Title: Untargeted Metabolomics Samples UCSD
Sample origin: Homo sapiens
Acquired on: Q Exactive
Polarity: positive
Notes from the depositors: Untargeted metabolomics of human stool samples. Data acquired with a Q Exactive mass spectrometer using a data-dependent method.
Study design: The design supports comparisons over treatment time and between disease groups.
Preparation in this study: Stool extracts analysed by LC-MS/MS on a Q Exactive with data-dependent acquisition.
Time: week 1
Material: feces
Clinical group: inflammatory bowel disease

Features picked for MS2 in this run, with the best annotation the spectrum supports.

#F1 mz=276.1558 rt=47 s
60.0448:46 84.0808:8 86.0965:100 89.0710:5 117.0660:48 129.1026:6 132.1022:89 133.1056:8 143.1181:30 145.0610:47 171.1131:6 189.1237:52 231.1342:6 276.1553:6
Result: C11H22N3O5+; most likely C11H21N3O5 as [M+H]+. No structure assigned. Likely class: Carboxylic acids and derivatives.
Structure candidates for C11H21N3O5 [M+H]+, most likely first: Ser-Gly-Leu, CC(C)CC(NC(=O)CNC(=O)C(N)CO)C(=O)O: 0.45; Ser-Gly-Ile, CCC(C)C(NC(=O)CNC(=O)C(N)CO)C(=O)O: 0.05; none of these: 0.50
Assigned peaks: 60.0448 C2H6NO+; 84.0808 C5H10N+; 86.0965 C5H12N+; 89.0710 C3H9N2O+; 117.0660 C4H9N2O2+; 129.1026 C6H13N2O+; 132.1022 C6H14NO2+; 143.1181 C7H15N2O+; 145.0610 C5H9N2O3+; 171.1131 C8H15N2O2+; 189.1237 C8H17N2O3+; 231.1342 C10H19N2O4+; 276.1553 C11H22N3O5+ (precursor)

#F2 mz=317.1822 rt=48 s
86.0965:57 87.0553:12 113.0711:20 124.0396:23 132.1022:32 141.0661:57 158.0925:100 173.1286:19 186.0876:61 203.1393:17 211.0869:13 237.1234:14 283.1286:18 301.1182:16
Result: C13H25N4O5+; most likely C13H24N4O5 as [M+H]+. No structure assigned. Likely class: Polypeptides.
Structure candidates for C13H24N4O5 [M+H]+, most likely first: Asn-Ala-Ile, CCC(C)C(NC(=O)C(C)NC(=O)C(N)CC(N)=O)C(=O)O: 0.11; Asn-Ala-Leu, CC(C)CC(NC(=O)C(C)NC(=O)C(N)CC(N)=O)C(=O)O: 0.11; none of these: 0.78
Assigned peaks: 86.0965 C5H12N+; 87.0553 C3H7N2O+; 113.0711 C5H9N2O+; 124.0396 C6H6NO2+; 132.1022 C6H14NO2+; 141.0661 C6H9N2O2+; 158.0925 C6H12N3O2+; 173.1286 C8H17N2O2+; 186.0876 C7H12N3O3+; 203.1393 C9H19N2O3+; 237.1234 C12H17N2O3+

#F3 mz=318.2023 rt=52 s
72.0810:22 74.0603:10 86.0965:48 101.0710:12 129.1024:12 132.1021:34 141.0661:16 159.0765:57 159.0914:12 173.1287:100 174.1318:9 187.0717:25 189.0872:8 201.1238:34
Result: C14H28N3O5+; most likely C14H27N3O5 as [M+H]+. No structure assigned. Likely class: Polypeptides.
Structure candidates for C14H27N3O5 [M+H]+, most likely first: Thr-Val-Val, CC(C)C(NC(=O)C(NC(=O)C(N)C(C)O)C(C)C)C(=O)O: 0.16; Ser-Leu-Val, CC(C)CC(NC(=O)C(N)CO)C(=O)NC(C(=O)O)C(C)C: 0.03; none of these: 0.81
Assigned peaks: 72.0810 C4H10N+; 74.0603 C3H8NO+; 86.0965 C5H12N+; 101.0710 C4H9N2O+; 129.1024 C6H13N2O+; 132.1021 C6H14NO2+; 141.0661 C6H9N2O2+; 159.0765 C6H11N2O3+; 159.0914 C10H11N2+; 173.1287 C8H17N2O2+; 187.0717 C7H11N2O4+; 189.0872 C7H13N2O4+; 201.1238 C9H17N2O3+

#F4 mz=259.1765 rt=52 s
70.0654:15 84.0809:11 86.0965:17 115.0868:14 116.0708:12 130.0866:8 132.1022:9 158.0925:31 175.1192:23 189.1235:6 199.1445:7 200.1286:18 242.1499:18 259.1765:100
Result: [M+H]+ of C11H22N4O3. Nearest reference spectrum Arg-C5:0, CCCCC(=O)NC(CCCNC(=N)N)C(=O)O; the fit is partial, so an isomer is as likely.
Assigned peaks: 70.0654 C4H8N+; 86.0965 C5H12N+; 115.0868 C5H11N2O+; 116.0708 C5H10NO2+; 158.0925 C6H12N3O2+; 175.1192 C6H15N4O2+; 199.1445 C10H19N2O2+; 200.1286 C10H18NO3+; 242.1499 C11H20N3O3+; 259.1765 C11H23N4O3+ (precursor)

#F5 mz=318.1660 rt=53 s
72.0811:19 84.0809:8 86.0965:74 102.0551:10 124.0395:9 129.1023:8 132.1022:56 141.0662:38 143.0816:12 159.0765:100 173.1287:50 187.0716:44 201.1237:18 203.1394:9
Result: C13H24N3O6+; most likely C13H23N3O6 as [M+H]+. No structure assigned.
Assigned peaks: 72.0811 C4H10N+; 84.0809 C5H10N+; 86.0965 C5H12N+; 102.0551 C4H8NO2+; 124.0395 C6H6NO2+; 129.1023 C6H13N2O+; 132.1022 C6H14NO2+; 141.0662 C6H9N2O2+; 143.0816 C6H11N2O2+; 159.0765 C6H11N2O3+; 173.1287 C8H17N2O2+; 187.0716 C7H11N2O4+; 201.1237 C9H17N2O3+; 203.1394 C9H19N2O3+

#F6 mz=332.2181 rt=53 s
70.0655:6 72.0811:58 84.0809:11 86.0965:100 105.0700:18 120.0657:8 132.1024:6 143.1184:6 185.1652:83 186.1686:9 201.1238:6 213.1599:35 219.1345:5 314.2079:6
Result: C15H30N3O5+; most likely C15H29N3O5 as [M+H]+. No structure assigned.
Structure candidates for C15H29N3O5 [M+H]+, most likely first: Leu-Val-Thr, CC(C)CC(N)C(=O)NC(C(=O)NC(C(=O)O)C(C)O)C(C)C: 0.09; Ile-Val-Thr, CCC(C)C(N)C(=O)NC(C(=O)NC(C(=O)O)C(C)O)C(C)C: 0.03; none of these: 0.88
Assigned peaks: 70.0655 C4H8N+; 72.0811 C4H10N+; 84.0809 C5H10N+; 86.0965 C5H12N+; 105.0700 C8H9+; 120.0657 C4H10NO3+; 132.1024 C6H14NO2+; 143.1184 C7H15N2O+; 185.1652 C10H21N2O+; 201.1238 C9H17N2O3+; 213.1599 C11H21N2O2+; 219.1345 C9H19N2O4+; 314.2079 C15H28N3O4+

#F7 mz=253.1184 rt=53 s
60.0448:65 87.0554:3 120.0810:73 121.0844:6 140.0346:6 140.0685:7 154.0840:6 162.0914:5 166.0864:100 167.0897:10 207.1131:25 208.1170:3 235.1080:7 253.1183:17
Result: Level 2: Ser-phe | C12H16N2O4 | [M+H]+ | NC(CO)C(=O)NC(Cc1ccccc1)C(=O)O. Class: Carboxylic acids and derivatives.
Assigned peaks: 60.0448 C2H6NO+; 87.0554 C3H7N2O+; 120.0810 C8H10N+ phenylalanine immonium; 162.0914 C10H12NO+; 166.0864 C9H12NO2+ from *NC(Cc1ccccc1)C(=O)O; 207.1131 C11H15N2O2+; 235.1080 C12H15N2O3+; 253.1183 C12H17N2O4+ (precursor)

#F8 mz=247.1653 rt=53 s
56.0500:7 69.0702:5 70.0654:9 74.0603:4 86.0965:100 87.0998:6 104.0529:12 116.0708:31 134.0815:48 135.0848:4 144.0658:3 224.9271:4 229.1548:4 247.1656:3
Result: The ion is C11H23N2O4+. Likely class: Carboxylic acids and derivatives.
Assigned peaks: 56.0500 C3H6N+; 69.0702 C5H9+; 70.0654 C4H8N+; 74.0603 C3H8NO+; 86.0965 C5H12N+; 116.0708 C5H10NO2+; 134.0815 C5H12NO3+; 229.1548 C11H21N2O3+; 247.1656 C11H23N2O4+ (precursor)

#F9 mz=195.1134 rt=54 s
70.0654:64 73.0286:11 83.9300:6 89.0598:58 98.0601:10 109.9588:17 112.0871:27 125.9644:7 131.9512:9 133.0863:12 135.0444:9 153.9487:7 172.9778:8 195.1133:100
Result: C10H15N2O2+; most likely C10H14N2O2 as [M+H]+. No structure assigned. Likely class: Carboxylic acids and derivatives.
Structure candidates for C10H14N2O2 [M+H]+, most likely first: O=C1C2CCCN2C(=O)C2CCCN12: 0.50; C=CCC1NC(=O)C2CCCN2C1=O: 0.04; O=C1NC2(CCC2)C(=O)N2CCCC12: 0.03; none of these: 0.43
Assigned peaks: 70.0654 C4H8N+; 73.0286 C3H5O2+; 98.0601 C5H8NO+; 135.0444 C8H7O2+; 195.1133 C10H15N2O2+ (precursor)

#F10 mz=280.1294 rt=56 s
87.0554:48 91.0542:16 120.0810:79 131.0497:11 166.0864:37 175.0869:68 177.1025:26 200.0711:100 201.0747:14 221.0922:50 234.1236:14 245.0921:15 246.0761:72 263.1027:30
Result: Level 2: asparaginyl-phenylalanine | C13H17N3O4 | [M+H]+ | NC(=O)CC(N)C(=O)NC(Cc1ccccc1)C(=O)O. Belongs to Organic acids and derivatives > Carboxylic acids and derivatives.
Assigned peaks: 87.0554 C3H7N2O+; 91.0542 C7H7+ benzyl/tropylium; 120.0810 C8H10N+ phenylalanine immonium; 131.0497 C9H7O+; 166.0864 C9H12NO2+ from *NC(Cc1ccccc1)C(=O)O; 175.0869 C10H11N2O+; 177.1025 C10H13N2O+; 200.0711 C12H10NO2+; 221.0922 C11H13N2O3+ from *C(N)C(=O)NC(Cc1ccccc1)C(=O)O; 234.1236 C12H16N3O2+; 245.0921 C13H13N2O3+; 263.1027 C13H15N2O4+

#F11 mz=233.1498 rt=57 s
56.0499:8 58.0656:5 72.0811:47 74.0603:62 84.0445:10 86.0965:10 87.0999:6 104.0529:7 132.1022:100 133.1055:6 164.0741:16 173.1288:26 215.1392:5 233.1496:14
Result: C10H21N2O4+; most likely C10H20N2O4 as [M+H]+. No structure assigned. Likely class: Carboxylic acids and derivatives.
Structure candidates for C10H20N2O4 [M+H]+, most likely first: COC(=O)C(NC(=O)C(N)C(C)O)C(C)C (in silico): 0.23; none of these: 0.77
Assigned peaks: 56.0499 C3H6N+; 58.0656 C3H8N+; 72.0811 C4H10N+; 74.0603 C3H8NO+; 84.0445 C4H6NO+; 86.0965 C5H12N+; 132.1022 C6H14NO2+; 173.1288 C8H17N2O2+; 215.1392 C10H19N2O3+; 233.1496 C10H21N2O4+ (precursor)

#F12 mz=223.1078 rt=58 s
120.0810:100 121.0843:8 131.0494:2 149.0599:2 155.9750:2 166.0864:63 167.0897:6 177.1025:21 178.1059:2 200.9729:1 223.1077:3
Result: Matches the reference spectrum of Glycyl-L-phenylalanine. Formula C11H14N2O3, ion [M+H]+, structure NCC(=O)NC(Cc1ccccc1)C(=O)O. No standard was run, so an isomer is possible. Class: Organic acids and derivatives / Carboxylic acids and derivatives.
Assigned peaks: 120.0810 C8H10N+ phenylalanine immonium; 131.0494 C9H7O+; 149.0599 C9H9O2+ from *C(Cc1ccccc1)C(=O)O; 166.0864 C9H12NO2+ from *NC(Cc1ccccc1)C(=O)O; 177.1025 C10H13N2O+; 223.1077 C11H15N2O3+ (precursor)

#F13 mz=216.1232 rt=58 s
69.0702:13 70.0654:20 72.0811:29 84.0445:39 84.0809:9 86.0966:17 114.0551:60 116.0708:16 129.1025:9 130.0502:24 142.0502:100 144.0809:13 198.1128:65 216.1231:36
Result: C10H18NO4+; most likely C10H17NO4 as [M+H]+. No structure assigned.
Structure candidates for C10H17NO4 [M+H]+, most likely first: CC(C)(O)CCN1C(=O)CCC1C(=O)O: 0.44; none of these: 0.56
Assigned peaks: 69.0702 C5H9+; 70.0654 C4H8N+; 72.0811 C4H10N+; 84.0445 C4H6NO+; 84.0809 C5H10N+; 86.0966 C5H12N+; 114.0551 C5H8NO2+; 116.0708 C5H10NO2+; 130.0502 C5H8NO3+; 142.0502 C6H8NO3+; 144.0809 C10H10N+; 198.1128 C10H16NO3+; 216.1231 C10H18NO4+ (precursor)

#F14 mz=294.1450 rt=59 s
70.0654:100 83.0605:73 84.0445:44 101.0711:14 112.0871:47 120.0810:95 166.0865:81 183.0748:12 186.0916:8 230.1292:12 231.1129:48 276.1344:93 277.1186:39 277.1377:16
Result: The ion is C14H20N3O4+. Likely class: Carboxylic acids and derivatives.
Assigned peaks: 70.0654 C4H8N+; 83.0605 C4H7N2+; 84.0445 C4H6NO+; 101.0711 C4H9N2O+; 112.0871 C5H10N3+; 120.0810 C8H10N+; 166.0865 C9H12NO2+; 186.0916 C12H12NO+; 230.1292 C13H16N3O+; 231.1129 C13H15N2O2+; 276.1344 C14H18N3O3+; 277.1186 C14H17N2O4+

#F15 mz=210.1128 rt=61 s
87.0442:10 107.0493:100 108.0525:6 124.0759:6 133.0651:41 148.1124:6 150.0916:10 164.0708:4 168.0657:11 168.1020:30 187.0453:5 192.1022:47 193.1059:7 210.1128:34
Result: C11H16NO3+; most likely C11H15NO3 as [M+H]+. No structure assigned.
Structure candidates for C11H15NO3 [M+H]+, most likely first: N-[(2S)-1-hydroxy-3-(4-hydroxyphenyl)propan-2-yl]acetamide, CC(=O)NC(CO)Cc1ccc(O)cc1 (in silico): 0.10; none of these: 0.90
Assigned peaks: 87.0442 C4H7O2+; 107.0493 C7H7O+; 124.0759 C7H10NO+; 133.0651 C9H9O+; 148.1124 C10H14N+; 150.0916 C9H12NO+; 164.0708 C9H10NO2+; 168.0657 C8H10NO3+; 168.1020 C9H14NO2+; 192.1022 C11H14NO2+; 210.1128 C11H16NO3+ (precursor)

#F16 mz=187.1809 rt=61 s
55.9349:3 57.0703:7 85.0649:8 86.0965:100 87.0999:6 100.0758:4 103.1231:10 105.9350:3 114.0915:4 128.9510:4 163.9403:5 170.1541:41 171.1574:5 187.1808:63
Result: C10H23N2O+; most likely C10H22N2O as [M+H]+. No structure assigned.
Structure candidates for C10H22N2O [M+H]+, most likely first: C5:0 Cadaverine, CCCCC(=O)NCCCCCN (in silico): 0.06; N-(5-aminopentyl)-3-methylbutanamide, CC(C)CC(=O)NCCCCCN (in silico): 0.05; none of these: 0.89
Assigned peaks: 57.0703 C4H9+; 85.0649 C5H9O+; 86.0965 C5H12N+; 103.1231 C5H15N2+; 114.0915 C6H12NO+; 170.1541 C10H20NO+; 187.1808 C10H23N2O+ (precursor)

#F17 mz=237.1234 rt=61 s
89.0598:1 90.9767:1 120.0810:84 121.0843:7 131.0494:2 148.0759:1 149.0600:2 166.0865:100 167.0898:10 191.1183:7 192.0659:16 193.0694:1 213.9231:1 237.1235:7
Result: The ion is C12H17N2O3+. Likely class: Carboxylic acids and derivatives.
Structure candidates for C12H16N2O3 [M+H]+, most likely first: Ala-phe, CC(N)C(=O)NC(Cc1ccccc1)C(=O)O: 0.29; 2-(ethylcarbamoylamino)-3-phenylpropanoic acid, CCNC(=O)NC(Cc1ccccc1)C(=O)O: 0.08; beta-Ala-Phe, NCCC(=O)NC(Cc1ccccc1)C(=O)O: 0.03; none of these: 0.60
Assigned peaks: 120.0810 C8H10N+; 166.0865 C9H12NO2+; 191.1183 C11H15N2O+; 192.0659 C10H10NO3+; 237.1235 C12H17N2O3+ (precursor)

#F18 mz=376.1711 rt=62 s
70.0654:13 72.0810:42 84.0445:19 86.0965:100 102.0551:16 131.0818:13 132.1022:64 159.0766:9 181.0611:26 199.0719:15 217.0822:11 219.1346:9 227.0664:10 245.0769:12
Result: C15H26N3O8+; most likely C15H25N3O8 as [M+H]+. No structure assigned. Likely class: Polypeptides.
Structure candidates for C15H25N3O8 [M+H]+, most likely first: Glu-Asp-Ile, CCC(C)C(NC(=O)C(CC(=O)O)NC(=O)C(N)CCC(=O)O)C(=O)O: 0.06; Glu-Asp-Leu, CC(C)CC(NC(=O)C(CC(=O)O)NC(=O)C(N)CCC(=O)O)C(=O)O: 0.04; none of these: 0.90
Assigned peaks: 70.0654 C4H8N+; 72.0810 C4H10N+; 84.0445 C4H6NO+; 86.0965 C5H12N+; 102.0551 C4H8NO2+; 131.0818 C5H11N2O2+; 132.1022 C6H14NO2+; 159.0766 C6H11N2O3+; 181.0611 C8H9N2O3+; 199.0719 C8H11N2O4+; 217.0822 C8H13N2O5+; 219.1346 C9H19N2O4+; 227.0664 C9H11N2O5+; 245.0769 C9H13N2O6+

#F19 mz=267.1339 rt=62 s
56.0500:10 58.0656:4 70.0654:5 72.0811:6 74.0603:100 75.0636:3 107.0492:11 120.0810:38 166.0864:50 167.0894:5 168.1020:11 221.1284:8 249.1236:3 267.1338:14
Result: H-Thr-Phe-OH, C13H18N2O4, [M+H]+, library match (level 2). SMILES CC(O)C(N)C(=O)NC(Cc1ccccc1)C(=O)O Isomers are not excluded. Compound class: Organic acids and derivatives / Carboxylic acids and derivatives.
Assigned peaks: 56.0500 C3H6N+; 58.0656 C3H8N+; 70.0654 C4H8N+; 72.0811 C4H10N+; 74.0603 C3H8NO+; 120.0810 C8H10N+ phenylalanine immonium; 166.0864 C9H12NO2+ from *NC(Cc1ccccc1)C(=O)O; 221.1284 C12H17N2O2+; 249.1236 C13H17N2O3+; 267.1338 C13H19N2O4+ (precursor)

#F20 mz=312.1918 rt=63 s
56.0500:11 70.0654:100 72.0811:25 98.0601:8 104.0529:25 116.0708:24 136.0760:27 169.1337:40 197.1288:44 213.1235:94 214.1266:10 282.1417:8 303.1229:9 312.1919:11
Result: Level 3: C15H25N3O4 | [M+H]+ | Val-pro-pro or isomer | N1(C(=O)C(N)C(C)C)CCCC1C(=O)N1CCCC1C(=O)O. Belongs to Organic Polymers > Polypeptides.
Assigned peaks: 70.0654 C4H8N+; 72.0811 C4H10N+; 116.0708 C5H10NO2+; 169.1337 C9H17N2O+; 197.1288 C10H17N2O2+; 213.1235 C10H17N2O3+; 312.1919 C15H26N3O4+ (precursor)

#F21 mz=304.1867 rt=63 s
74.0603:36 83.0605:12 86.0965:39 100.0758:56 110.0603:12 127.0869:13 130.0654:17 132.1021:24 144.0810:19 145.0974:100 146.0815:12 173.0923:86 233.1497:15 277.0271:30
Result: C13H26N3O5+; most likely C13H25N3O5 as [M+H]+. No structure assigned.
Structure candidates for C13H25N3O5 [M+H]+, most likely first: Thr-Ala-Ile, CCC(C)C(NC(=O)C(C)NC(=O)C(N)C(C)O)C(=O)O: 0.08; Thr-Ala-Leu, CC(C)CC(NC(=O)C(C)NC(=O)C(N)C(C)O)C(=O)O: 0.05; Ala-Thr-Ile, CCC(C)C(NC(=O)C(NC(=O)C(C)N)C(C)O)C(=O)O: 0.03; none of these: 0.84
Assigned peaks: 74.0603 C3H8NO+; 83.0605 C4H7N2+; 86.0965 C5H12N+; 100.0758 C5H10NO+; 110.0603 C6H8NO+; 127.0869 C6H11N2O+; 130.0654 C9H8N+; 132.1021 C6H14NO2+; 144.0810 C10H10N+; 145.0974 C6H13N2O2+; 146.0815 C6H12NO3+; 173.0923 C7H13N2O3+; 233.1497 C10H21N2O4+

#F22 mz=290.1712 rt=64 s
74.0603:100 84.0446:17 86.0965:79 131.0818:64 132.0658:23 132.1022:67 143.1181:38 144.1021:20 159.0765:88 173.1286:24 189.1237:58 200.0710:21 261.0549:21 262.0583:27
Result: C12H24N3O5+; most likely C12H23N3O5 as [M+H]+. No structure assigned. Likely class: Carboxylic acids and derivatives.
Structure candidates for C12H23N3O5 [M+H]+, most likely first: Thr-Gly-Leu, CC(C)CC(NC(=O)CNC(=O)C(N)C(C)O)C(=O)O: 0.29; Thr-Gly-Ile, CCC(C)C(NC(=O)CNC(=O)C(N)C(C)O)C(=O)O: 0.13; none of these: 0.58
Assigned peaks: 74.0603 C3H8NO+; 84.0446 C4H6NO+; 86.0965 C5H12N+; 131.0818 C5H11N2O2+; 132.0658 C5H10NO3+; 132.1022 C6H14NO2+; 143.1181 C7H15N2O+; 144.1021 C7H14NO2+; 159.0765 C6H11N2O3+; 173.1286 C8H17N2O2+; 189.1237 C8H17N2O3+

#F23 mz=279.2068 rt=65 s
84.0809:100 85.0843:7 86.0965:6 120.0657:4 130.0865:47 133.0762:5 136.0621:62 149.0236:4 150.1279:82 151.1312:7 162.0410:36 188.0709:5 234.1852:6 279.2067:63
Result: The ion is C16H27N2O2+. Likely class: Carboxylic acids and derivatives.
Assigned peaks: 84.0809 C5H10N+; 86.0965 C5H12N+; 130.0865 C6H12NO2+; 133.0762 C8H9N2+; 150.1279 C10H16N+; 234.1852 C15H24NO+; 279.2067 C16H27N2O2+ (precursor)

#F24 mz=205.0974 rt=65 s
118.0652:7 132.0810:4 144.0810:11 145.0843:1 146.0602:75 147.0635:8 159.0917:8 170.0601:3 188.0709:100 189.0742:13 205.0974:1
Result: Tryptophan, C11H12N2O2, [M+H]+, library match (level 2). SMILES NC(Cc1c[nH]c2ccccc12)C(=O)O Could also be O=C(O)CNCc1c[nH]c2ccccc12. Compound class: Organoheterocyclic compounds > Indoles and derivatives.
Assigned peaks: 118.0652 C8H8N+; 132.0810 C9H10N+; 144.0810 C10H10N+; 146.0602 C9H8NO+; 159.0917 C10H11N2+; 170.0601 C11H8NO+; 188.0709 C11H10NO2+; 205.0974 C11H13N2O2+ (precursor)

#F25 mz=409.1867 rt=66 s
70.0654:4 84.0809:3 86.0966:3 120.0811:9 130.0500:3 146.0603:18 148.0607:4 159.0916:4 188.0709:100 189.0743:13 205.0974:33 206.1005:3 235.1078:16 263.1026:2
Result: The ion is C22H25N4O4+. Likely class: Carboxylic acids and derivatives.
Assigned peaks: 70.0654 C4H8N+; 120.0811 C8H10N+; 146.0603 C9H8NO+; 148.0607 C5H10NO4+; 188.0709 C11H10NO2+; 205.0974 C11H13N2O2+; 235.1078 C12H15N2O3+

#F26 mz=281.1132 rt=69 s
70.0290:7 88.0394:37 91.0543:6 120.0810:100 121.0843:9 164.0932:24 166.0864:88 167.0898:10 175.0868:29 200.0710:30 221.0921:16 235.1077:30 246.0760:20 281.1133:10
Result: [M+H]+, C13H16N2O5, NC(CC(=O)O)C(O)=NC(Cc1ccccc1)C(=O)O, Asp-Phe [level 2] Regioisomers cannot be ruled out by MS2. (Organic acids and derivatives / Carboxylic acids and derivatives).
Assigned peaks: 70.0290 C3H4NO+; 88.0394 C3H6NO2+; 91.0543 C7H7+ benzyl/tropylium; 120.0810 C8H10N+ phenylalanine immonium; 166.0864 C9H12NO2+; 175.0868 C10H11N2O+; 200.0710 C12H10NO2+; 221.0921 C11H13N2O3+ from *C(N)C(O)=NC(Cc1ccccc1)C(=O)O; 235.1077 C12H15N2O3+; 246.0760 C13H12NO4+; 281.1133 C13H17N2O5+ (precursor)

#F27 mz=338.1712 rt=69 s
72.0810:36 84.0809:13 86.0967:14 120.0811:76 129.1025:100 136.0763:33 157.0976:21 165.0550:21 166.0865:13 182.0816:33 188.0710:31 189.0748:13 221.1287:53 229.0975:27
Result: C16H24N3O5+; most likely C16H23N3O5 as [M+H]+. No structure assigned.
Structure candidates for C16H23N3O5 [M+H]+, most likely first: Gly-Val-Tyr, CC(C)C(NC(=O)CN)C(=O)NC(Cc1ccc(O)cc1)C(=O)O: 0.19; Val-Gly-Tyr, CC(C)C(N)C(=O)NCC(=O)NC(Cc1ccc(O)cc1)C(=O)O: 0.04; none of these: 0.77
Assigned peaks: 72.0810 C4H10N+; 84.0809 C5H10N+; 86.0967 C5H12N+; 120.0811 C8H10N+; 129.1025 C6H13N2O+; 136.0763 C8H10NO+; 157.0976 C7H13N2O2+; 165.0550 C9H9O3+; 166.0865 C9H12NO2+; 182.0816 C9H12NO3+; 188.0710 C11H10NO2+; 221.1287 C12H17N2O2+; 229.0975 C13H13N2O2+

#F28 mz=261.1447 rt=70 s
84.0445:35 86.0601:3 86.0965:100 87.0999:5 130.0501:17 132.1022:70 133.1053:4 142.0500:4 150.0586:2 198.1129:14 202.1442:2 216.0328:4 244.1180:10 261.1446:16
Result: [M+H]+, C11H20N2O5, C(C)(C)CC(NC(=O)CCC(N)C(=O)O)C(=O)O, gamma-Glutamylleucine [level 2] No standard was run, so an isomer is possible. (Organic acids and derivatives > Carboxylic acids and derivatives).
Assigned peaks: 84.0445 C4H6NO+; 86.0601 C4H8NO+; 86.0965 C5H12N+; 130.0501 C5H8NO3+; 132.1022 C6H14NO2+; 142.0500 C6H8NO3+; 198.1129 C10H16NO3+; 244.1180 C11H18NO5+; 261.1446 C11H21N2O5+ (precursor)

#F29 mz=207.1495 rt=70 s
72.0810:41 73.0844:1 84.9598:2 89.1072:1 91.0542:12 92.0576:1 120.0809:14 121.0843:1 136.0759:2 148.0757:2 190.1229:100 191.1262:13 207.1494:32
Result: C12H19N2O+; most likely C12H18N2O as [M+H]+. No structure assigned. Likely class: Benzene and substituted derivatives.
Structure candidates for C12H18N2O [M+H]+, most likely first: N-(4-aminobutyl)-2-phenylacetamide, NCCCCNC(=O)Cc1ccccc1 (in silico): 0.22; none of these: 0.78
Assigned peaks: 72.0810 C4H10N+; 91.0542 C7H7+; 120.0809 C8H10N+; 190.1229 C12H16NO+; 207.1494 C12H19N2O+ (precursor)

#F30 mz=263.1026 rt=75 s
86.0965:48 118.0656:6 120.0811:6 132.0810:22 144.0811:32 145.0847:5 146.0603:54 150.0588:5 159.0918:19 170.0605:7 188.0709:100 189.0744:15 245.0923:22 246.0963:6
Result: C13H15N2O4+; most likely C13H14N2O4 as [M+H]+. No structure assigned. Likely class: Indoles and derivatives.
Structure candidates for C13H14N2O4 [M+H]+, most likely first: Konbamidin, O=C(O)CNC(Cc1c[nH]c2ccccc12)C(=O)O: 0.30; none of these: 0.70
Assigned peaks: 118.0656 C8H8N+; 120.0811 C8H10N+; 132.0810 C9H10N+; 144.0811 C10H10N+; 146.0603 C9H8NO+; 159.0918 C10H11N2+; 170.0605 C11H8NO+; 188.0709 C11H10NO2+; 245.0923 C13H13N2O3+
